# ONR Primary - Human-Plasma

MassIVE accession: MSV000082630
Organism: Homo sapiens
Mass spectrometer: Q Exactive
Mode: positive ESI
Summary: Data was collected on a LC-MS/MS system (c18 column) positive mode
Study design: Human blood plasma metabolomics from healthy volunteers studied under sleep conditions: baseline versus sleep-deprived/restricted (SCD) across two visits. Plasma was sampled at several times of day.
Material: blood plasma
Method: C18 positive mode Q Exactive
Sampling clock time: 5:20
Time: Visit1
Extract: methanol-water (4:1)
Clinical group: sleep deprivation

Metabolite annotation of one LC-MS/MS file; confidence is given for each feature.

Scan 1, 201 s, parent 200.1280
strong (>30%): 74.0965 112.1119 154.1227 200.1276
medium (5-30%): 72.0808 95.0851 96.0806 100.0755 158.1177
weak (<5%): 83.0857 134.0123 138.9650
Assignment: Likely formula C10H17NO3 ([M+H]+, ion C10H18NO3+).
Peak formulas, by exact mass: m/z 72.0808 C4H10N+; m/z 74.0965 C4H12N+; m/z 95.0851 C7H11+; m/z 96.0806 C6H10N+; m/z 100.0755 C5H10NO+; m/z 112.1119 C7H14N+ (C3H4O3 lost); m/z 154.1227 C9H16NO+ (CH2O2 lost); m/z 158.1177 C8H16NO2+ (C2H2O lost); m/z 200.1276 precursor
Possible structures for C10H17NO3 [M+H]+ (probability): CC(=O)CC(C)=NC(C(=O)O)C(C)C (in silico) (0.15); something else (0.85)

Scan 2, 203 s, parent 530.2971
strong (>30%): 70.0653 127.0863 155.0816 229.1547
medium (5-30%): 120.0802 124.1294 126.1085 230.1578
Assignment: Ion formula C27H40N5O6+; adduct and structure open.
Peak formulas, by exact mass: m/z 70.0653 C4H8N+; m/z 120.0802 C8H10N+; m/z 127.0863 C6H11N2O+; m/z 155.0816 C7H11N2O2+; m/z 229.1547 C11H21N2O3+

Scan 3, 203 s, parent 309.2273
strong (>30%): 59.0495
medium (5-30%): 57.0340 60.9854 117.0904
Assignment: Likely formula C15H32O6 ([M+H]+, ion C15H33O6+).
Peak formulas, by exact mass: m/z 57.0340 C3H5O+; m/z 59.0495 C3H7O+; m/z 117.0904 C6H13O2+
Possible structures for C15H32O6 [M+H]+ (probability): PPG (5), CC(O)COC(C)COC(C)COC(C)COC(C)CO (0.28); CC(O)COCC(C)OC(C)COCC(C)OC(C)CO (0.08); CC(O)COC(C)COCC(C)OCC(C)OCC(C)O (0.04); OCCCOCCCOCCCOCCCOCCCO (0.03); something else (0.57)

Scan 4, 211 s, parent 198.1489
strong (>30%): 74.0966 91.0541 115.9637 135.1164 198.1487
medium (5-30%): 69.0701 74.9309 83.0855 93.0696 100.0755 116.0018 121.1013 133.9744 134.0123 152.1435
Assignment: Ion formula C11H20NO2+; adduct and structure open.
Peak formulas, by exact mass: m/z 69.0701 C5H9+; m/z 74.0966 C4H12N+; m/z 83.0855 C6H11+; m/z 91.0541 C7H7+; m/z 93.0696 C7H9+; m/z 100.0755 C5H10NO+ (C6H10O lost); m/z 121.1013 C9H13+ (C2H7NO2 lost); m/z 135.1164 C10H15+ (CH5NO2 lost); m/z 152.1435 C10H18N+ (CH2O2 lost); m/z 198.1487 precursor

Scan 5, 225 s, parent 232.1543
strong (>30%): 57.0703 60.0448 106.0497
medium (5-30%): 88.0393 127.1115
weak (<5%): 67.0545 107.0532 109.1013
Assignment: C11H21NO4, seen as [M+H]+. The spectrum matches Ser-C8:0, OCC(NC(=O)CCCCCCC)C(=O)O (MSI level 2).
Peak formulas, by exact mass: m/z 57.0703 C4H9+; m/z 60.0448 C2H6NO+; m/z 67.0545 C5H7+; m/z 88.0393 C3H6NO2+; m/z 106.0497 C3H8NO3+; m/z 109.1013 C8H13+; m/z 127.1115 C8H15O+

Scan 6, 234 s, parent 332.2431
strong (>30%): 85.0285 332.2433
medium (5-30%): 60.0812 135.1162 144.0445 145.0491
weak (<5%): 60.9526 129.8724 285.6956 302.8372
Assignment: Fragments are those of a acylcarnitine. Mass fits CAR 10:0;O, C17H33NO5, as [M+H]+. The places of the oxygens and of any double bond are not determined.
Peak formulas, by exact mass: m/z 60.0812 C3H10N+; m/z 85.0285 C4H5O2+; m/z 135.1162 C10H15+; m/z 332.2433 precursor

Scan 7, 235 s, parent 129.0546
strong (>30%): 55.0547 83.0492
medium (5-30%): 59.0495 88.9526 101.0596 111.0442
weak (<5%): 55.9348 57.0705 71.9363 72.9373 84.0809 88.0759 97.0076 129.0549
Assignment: Ion formula C6H9O3+; adduct and structure open. Possibly formed in the source.
Peak formulas, by exact mass: m/z 55.0547 C4H7+ (C2H2O3 lost); m/z 59.0495 C3H7O+ (C3H2O2 lost); m/z 83.0492 C5H7O+ (CH2O2 lost); m/z 101.0596 C5H9O2+ (CO lost); m/z 111.0442 C6H7O2+ (H2O lost); m/z 129.0549 precursor

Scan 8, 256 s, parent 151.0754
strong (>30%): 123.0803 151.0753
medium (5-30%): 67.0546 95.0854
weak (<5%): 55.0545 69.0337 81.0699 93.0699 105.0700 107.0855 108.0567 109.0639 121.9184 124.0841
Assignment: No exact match. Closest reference: 4-Methylcatechol, Cc1ccc(O)c(O)c1 ([M+H]+ 125.0597), shifted by +26.0157 (+C2H2). (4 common, 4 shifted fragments) Formula C9H10O2, [M+H]+. Likely change: C2H2 more (two carbons and a double bond). Treat the relationship as a lead only.
Peak formulas, by exact mass: m/z 55.0545 C4H7+ (C5H4O2 lost); m/z 67.0546 C5H7+ (C4H4O2 lost); m/z 69.0337 C4H5O+ (C5H6O lost); m/z 81.0699 C6H9+ (C3H2O2 lost); m/z 93.0699 C7H9+ (C2H2O2 lost); m/z 95.0854 C7H11+ (C2O2 lost); m/z 105.0700 C8H9+ (CH2O2 lost); m/z 107.0855 C8H11+ (CO2 lost); m/z 109.0639 C7H9O+ (C2H2O lost); m/z 123.0803 C8H11O+ (CO lost); m/z 151.0753 precursor

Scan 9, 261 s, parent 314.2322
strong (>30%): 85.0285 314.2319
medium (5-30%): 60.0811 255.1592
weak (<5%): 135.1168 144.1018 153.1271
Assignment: C17H32NO4, seen as [M]+: CAR 10:1. Double-bond position and branching are not determined.
Peak formulas, by exact mass: m/z 60.0811 C3H10N+; m/z 85.0285 C4H5O2+; m/z 135.1168 C10H15+; m/z 153.1271 C10H17O+; m/z 255.1592 C14H23O4+ (C3H9N lost); m/z 314.2319 precursor

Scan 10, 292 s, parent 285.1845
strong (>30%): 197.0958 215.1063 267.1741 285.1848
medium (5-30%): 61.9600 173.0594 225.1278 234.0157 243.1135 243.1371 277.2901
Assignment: Ion formula C19H25O2+; adduct and structure open.
Peak formulas, by exact mass: m/z 173.0594 C11H9O2+; m/z 197.0958 C14H13O+ (C5H12O lost); m/z 215.1063 C14H15O2+ (C5H10 lost); m/z 225.1278 C16H17O+ (C3H8O lost); m/z 243.1371 C16H19O2+ (C3H6 lost); m/z 267.1741 C19H23O+ (H2O lost); m/z 285.1848 precursor

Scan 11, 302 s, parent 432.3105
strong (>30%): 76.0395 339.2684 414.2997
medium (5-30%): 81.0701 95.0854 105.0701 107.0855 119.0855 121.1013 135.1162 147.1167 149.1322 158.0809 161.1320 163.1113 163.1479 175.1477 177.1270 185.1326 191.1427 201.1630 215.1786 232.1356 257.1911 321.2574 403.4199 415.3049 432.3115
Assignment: Ion formula C26H42NO4+; adduct and structure open.
Peak formulas, by exact mass: m/z 76.0395 C2H6NO2+; m/z 81.0701 C6H9+; m/z 95.0854 C7H11+; m/z 105.0701 C8H9+; m/z 107.0855 C8H11+; m/z 119.0855 C9H11+; m/z 121.1013 C9H13+; m/z 135.1162 C10H15+; m/z 147.1167 C11H15+; m/z 149.1322 C11H17+; m/z 158.0809 C7H12NO3+; m/z 161.1320 C12H17+; m/z 163.1113 C11H15O+; m/z 163.1479 C12H19+; m/z 175.1477 C13H19+; m/z 177.1270 C12H17O+; m/z 185.1326 C14H17+; m/z 191.1427 C13H19O+; m/z 201.1630 C15H21+; m/z 215.1786 C16H23+; m/z 321.2574 C24H33+; m/z 339.2684 C24H35O+ (C2H7NO3 lost); m/z 414.2997 C26H40NO3+ (H2O lost); m/z 432.3115 precursor

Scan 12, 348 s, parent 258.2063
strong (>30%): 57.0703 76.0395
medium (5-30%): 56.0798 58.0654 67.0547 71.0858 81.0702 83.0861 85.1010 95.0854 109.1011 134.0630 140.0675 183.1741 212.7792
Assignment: C14H27NO3, seen as [M+H]+. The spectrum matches N-Lauroylglycine, CCCCCCCCCCCC(=O)NCC(=O)O (MSI level 2). Chain isomers are possible.
Peak formulas, by exact mass: m/z 57.0703 C4H9+; m/z 67.0547 C5H7+; m/z 71.0858 C5H11+; m/z 76.0395 C2H6NO2+; m/z 81.0702 C6H9+; m/z 83.0861 C6H11+; m/z 85.1010 C6H13+; m/z 95.0854 C7H11+; m/z 109.1011 C8H13+; m/z 183.1741 C12H23O+ (C2H5NO2 lost)

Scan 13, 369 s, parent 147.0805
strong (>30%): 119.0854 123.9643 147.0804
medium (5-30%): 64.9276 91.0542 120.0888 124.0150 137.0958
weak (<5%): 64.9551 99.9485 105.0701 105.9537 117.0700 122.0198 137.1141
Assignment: Ion formula C10H11O+; adduct and structure open.
Peak formulas, by exact mass: m/z 91.0542 C7H7+ (C3H4O lost); m/z 119.0854 C9H11+ (CO lost); m/z 147.0804 precursor

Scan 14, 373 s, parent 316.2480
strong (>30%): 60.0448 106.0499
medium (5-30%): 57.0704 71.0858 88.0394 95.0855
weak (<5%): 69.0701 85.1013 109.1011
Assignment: Level 2: C17H33NO4 | [M+H]+ | CCCCCCCCCCCCCC(=O)NC(CO)C(=O)O The spectrum does not place double bonds or branches.
Peak formulas, by exact mass: m/z 57.0704 C4H9+; m/z 60.0448 C2H6NO+; m/z 69.0701 C5H9+; m/z 71.0858 C5H11+; m/z 85.1013 C6H13+; m/z 88.0394 C3H6NO2+; m/z 95.0855 C7H11+; m/z 106.0499 C3H8NO3+; m/z 109.1011 C8H13+

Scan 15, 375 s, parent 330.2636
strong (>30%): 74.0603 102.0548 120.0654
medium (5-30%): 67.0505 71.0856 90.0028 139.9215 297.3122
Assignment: Likely formula C18H35NO4 ([M+H]+, ion C18H36NO4+). Likely class: Carboxylic acids and derivatives.
Peak formulas, by exact mass: m/z 71.0856 C5H11+; m/z 74.0603 C3H8NO+; m/z 102.0548 C4H8NO2+; m/z 120.0654 C4H10NO3+
Possible structures for C18H35NO4 [M+H]+ (probability): 2-[2-hydroxyethyl(tetradecanoyl)amino]acetic acid, CCCCCCCCCCCCCC(=O)N(CCO)CC(=O)O (0.43); Thr-C14:0, CCCCCCCCCCCCCC(=O)NC(C(=O)O)C(C)O (0.05); something else (0.52)

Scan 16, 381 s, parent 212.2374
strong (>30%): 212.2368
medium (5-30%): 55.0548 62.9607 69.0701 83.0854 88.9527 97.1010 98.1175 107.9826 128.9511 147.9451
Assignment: Ion formula C14H30N+; adduct and structure open.
Peak formulas, by exact mass: m/z 55.0548 C4H7+; m/z 69.0701 C5H9+; m/z 83.0854 C6H11+; m/z 97.1010 C7H13+; m/z 212.2368 precursor

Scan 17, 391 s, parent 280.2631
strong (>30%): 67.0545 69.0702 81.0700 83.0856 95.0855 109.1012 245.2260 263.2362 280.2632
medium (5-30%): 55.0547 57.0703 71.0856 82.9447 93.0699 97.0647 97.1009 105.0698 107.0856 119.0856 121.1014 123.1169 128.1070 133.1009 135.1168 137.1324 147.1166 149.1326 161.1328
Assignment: Ion formula C18H34NO+; adduct and structure open.
Peak formulas, by exact mass: m/z 55.0547 C4H7+; m/z 57.0703 C4H9+; m/z 67.0545 C5H7+; m/z 69.0702 C5H9+; m/z 71.0856 C5H11+; m/z 81.0700 C6H9+; m/z 83.0856 C6H11+; m/z 93.0699 C7H9+; m/z 95.0855 C7H11+; m/z 97.0647 C6H9O+; m/z 97.1009 C7H13+; m/z 105.0698 C8H9+; m/z 107.0856 C8H11+; m/z 109.1012 C8H13+; m/z 119.0856 C9H11+; m/z 121.1014 C9H13+; m/z 123.1169 C9H15+; m/z 128.1070 C7H14NO+; m/z 133.1009 C10H13+; m/z 135.1168 C10H15+; m/z 137.1324 C10H17+; m/z 147.1166 C11H15+; m/z 149.1326 C11H17+; m/z 245.2260 C18H29+ (H2O + NH3 lost); m/z 263.2362 C18H31O+ (NH3 lost); m/z 280.2632 precursor

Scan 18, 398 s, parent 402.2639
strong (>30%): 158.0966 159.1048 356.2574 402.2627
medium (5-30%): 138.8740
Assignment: Ion formula C24H36NO4+; adduct and structure open.
Peak formulas, by exact mass: m/z 158.0966 C11H12N+; m/z 159.1048 C11H13N+•; m/z 356.2574 C23H34NO2+ (CH2O2 lost); m/z 402.2627 precursor
Possible structures for C24H35NO4 [M+H]+ (probability): Aspochalasin J, CC1=CC2C=C(C)C(C)C3C(CC(C)C)NC(=O)C23OC(=O)C=CC(O)CCC1 (0.12); CC(C)CON=CC12CC3C(C)CCC3C3(C=O)CC1C=C(C(C)C)C23C(=O)O (0.04); something else (0.84)

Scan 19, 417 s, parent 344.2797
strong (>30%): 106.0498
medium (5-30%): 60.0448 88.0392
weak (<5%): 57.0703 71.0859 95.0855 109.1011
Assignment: [M+H]+ of Ser-C16:0 (C19H37NO4); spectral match. C(CO)(NC(=O)CCCCCCCCCCCCCCC)C(=O)O Chain, branch and double-bond positions are not determined.
Peak formulas, by exact mass: m/z 57.0703 C4H9+; m/z 60.0448 C2H6NO+; m/z 71.0859 C5H11+; m/z 88.0392 C3H6NO2+; m/z 95.0855 C7H11+; m/z 106.0498 C3H8NO3+; m/z 109.1011 C8H13+

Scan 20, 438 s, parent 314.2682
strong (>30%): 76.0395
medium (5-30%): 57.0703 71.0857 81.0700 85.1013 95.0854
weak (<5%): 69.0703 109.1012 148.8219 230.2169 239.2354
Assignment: N-palmitoylglycine, C18H35NO3, [M+H]+, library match (level 2). SMILES OC(=O)CNC(=O)CCCCCCCCCCCCCCC The spectrum does not place double bonds or branches.
Peak formulas, by exact mass: m/z 57.0703 C4H9+; m/z 69.0703 C5H9+; m/z 71.0857 C5H11+; m/z 76.0395 C2H6NO2+; m/z 81.0700 C6H9+; m/z 85.1013 C6H13+; m/z 95.0854 C7H11+; m/z 109.1012 C8H13+

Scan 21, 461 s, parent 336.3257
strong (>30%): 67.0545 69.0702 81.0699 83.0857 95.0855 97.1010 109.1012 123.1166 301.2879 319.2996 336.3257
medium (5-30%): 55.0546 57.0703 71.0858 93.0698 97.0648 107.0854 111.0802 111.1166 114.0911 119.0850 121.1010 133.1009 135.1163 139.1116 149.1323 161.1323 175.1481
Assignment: Likely formula C22H41NO ([M+H]+, ion C22H42NO+).
Peak formulas, by exact mass: m/z 55.0546 C4H7+; m/z 57.0703 C4H9+; m/z 67.0545 C5H7+; m/z 69.0702 C5H9+; m/z 71.0858 C5H11+; m/z 81.0699 C6H9+; m/z 83.0857 C6H11+; m/z 93.0698 C7H9+; m/z 95.0855 C7H11+; m/z 97.0648 C6H9O+; m/z 97.1010 C7H13+; m/z 107.0854 C8H11+; m/z 109.1012 C8H13+; m/z 111.0802 C7H11O+; m/z 111.1166 C8H15+; m/z 114.0911 C6H12NO+; m/z 119.0850 C9H11+; m/z 121.1010 C9H13+; m/z 123.1166 C9H15+; m/z 133.1009 C10H13+; m/z 135.1163 C10H15+; m/z 139.1116 C9H15O+; m/z 149.1323 C11H17+; m/z 161.1323 C12H17+; m/z 175.1481 C13H19+; m/z 301.2879 C22H37+ (H2O + NH3 lost); m/z 319.2996 C22H39O+ (NH3 lost); m/z 336.3257 precursor
